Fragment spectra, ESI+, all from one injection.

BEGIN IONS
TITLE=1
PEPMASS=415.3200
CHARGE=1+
69.0699 25 C5H9+
70.0305 14
70.0642 6
81.0697 15 C6H9+
93.0697 7 C7H9+
95.0854 13 C7H11+
97.0648 27 C6H9O+
109.1009 15 C8H13+
145.1007 13 C11H13+
159.1169 6 C12H15+
194.1170 9
195.1373 19 C12H19O2+
196.0908 8
268.1805 10
281.2256 9 C21H29+ loss of C6H14O3
379.2989 64 C27H39O+ loss of 2 H2O
397.3075 12
415.3204 100 C27H43O3+ precursor
END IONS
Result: Composition C27H43O3+; not identified further. Class: Steroids and steroid derivatives.

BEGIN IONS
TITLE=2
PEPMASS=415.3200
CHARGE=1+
69.0130 23
69.0699 9 C5H9+
70.0926 18
81.0700 9 C6H9+
95.0857 7 C7H11+
97.0647 8 C6H9O+
107.0856 10 C8H11+
109.1012 8 C8H13+
133.1013 5 C10H13+
145.1004 6 C11H13+
171.1170 3 C13H15+
194.1165 15
195.0704 4
195.1374 27 C12H19O2+
197.1323 3 C15H17+
379.3001 12 C27H39O+ loss of 2 H2O
397.3103 24 C27H41O2+ loss of H2O
415.3202 100 C27H43O3+ precursor
END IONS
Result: Composition C27H43O3+; not identified further. Class: Steroids and steroid derivatives.
Ranked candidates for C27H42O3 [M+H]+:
  delta7-Dafachronic acid, CC(CCCC(C)C1CCC2C3=CCC4CC(=O)CCC4(C)C3CCC21C)C(=O)O 0.09
  16-Dehydroepicalcitriol, C=C1C(=CC=C2CCCC3(C)C(C(C)CCCC(C)(C)O)=CCC23)CC(O)CC1O 0.08
  CC(C)CCC(=O)C(C)C1C(=O)CC2C3CCC4CC(=O)CCC4(C)C3CCC21C 0.06
  CC(CCC1OC1(C)C)C1CCC2C3C(O)CC4=CC(=O)CCC4(C)C3CCC12C 0.06
  25-hydroxy-24-oxocalciol, C=C1CCC(O)CC1=CC=C1CCCC2(C)C1CCC2C(C)CCC(=O)C(C)(C)O 0.03
  other 0.68

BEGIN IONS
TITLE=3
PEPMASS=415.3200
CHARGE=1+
69.0702 12 C5H9+
69.8880 6
70.9731 6
79.0423 5
81.0701 24 C6H9+
90.0915 6
93.0698 10 C7H9+
95.0855 11 C7H11+
107.0857 6 C8H11+
109.1014 11 C8H13+
119.0861 7 C9H11+
194.1179 8
195.1381 7 C12H19O2+
379.2992 27 C27H39O+ loss of 2 H2O
397.3069 13
415.3201 100 C27H43O3+ precursor
END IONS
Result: Composition C27H43O3+; not identified further.
Ranked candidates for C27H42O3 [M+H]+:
  3beta,5alpha-dihydroxycholesta-7,9(11)-dien-6-one, CC(C)CCCC(C)C1CCC2C3=CC(=O)C4(O)CC(O)CCC4(C)C3=CCC21C 0.08
  C=C1C(=CC=C2CCCC3(C)C2CCC3C(C)CCC2OC2(C)C)CC(O)CC1O 0.06
  25-hydroxy-24-oxocalciol, C=C1CCC(O)CC1=CC=C1CCCC2(C)C1CCC2C(C)CCC(=O)C(C)(C)O 0.05
  other 0.81

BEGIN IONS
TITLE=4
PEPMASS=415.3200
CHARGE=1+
68.9587 43
69.0701 9 C5H9+
70.0602 17
70.0872 12
97.0648 32 C6H9O+
107.0854 9 C8H11+
145.1009 12 C11H13+
159.1165 16 C12H15+
173.1326 9 C13H17+
194.1178 11
195.1376 15 C12H19O2+
253.1947 45 C19H25+ loss of C8H18O3
255.2101 55 C19H27+ loss of C8H16O3
271.2045 33 C19H27O+ loss of C8H16O2
273.2206 24 C19H29O+ loss of C8H14O2
379.2993 11 C27H39O+ loss of 2 H2O
397.3086 31 C27H41O2+ loss of H2O
415.3228 100 C27H43O3+ precursor
END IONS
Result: Composition C27H43O3+; not identified further.

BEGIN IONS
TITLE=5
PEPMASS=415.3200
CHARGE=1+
69.0701 5 C5H9+
70.0570 7
70.0891 9
81.0698 11 C6H9+
95.0855 13 C7H11+
107.0854 10 C8H11+
109.1013 12 C8H13+
145.1013 9 C11H13+
159.1165 5 C12H15+
194.1178 8
195.1379 18 C12H19O2+
197.1306 4
253.1953 7 C19H25+ loss of C8H18O3
255.2102 5 C19H27+ loss of C8H16O3
361.2863 4
379.2992 23 C27H39O+ loss of 2 H2O
397.3095 30 C27H41O2+ loss of H2O
415.3202 100 C27H43O3+ precursor
END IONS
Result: Composition C27H43O3+; not identified further.
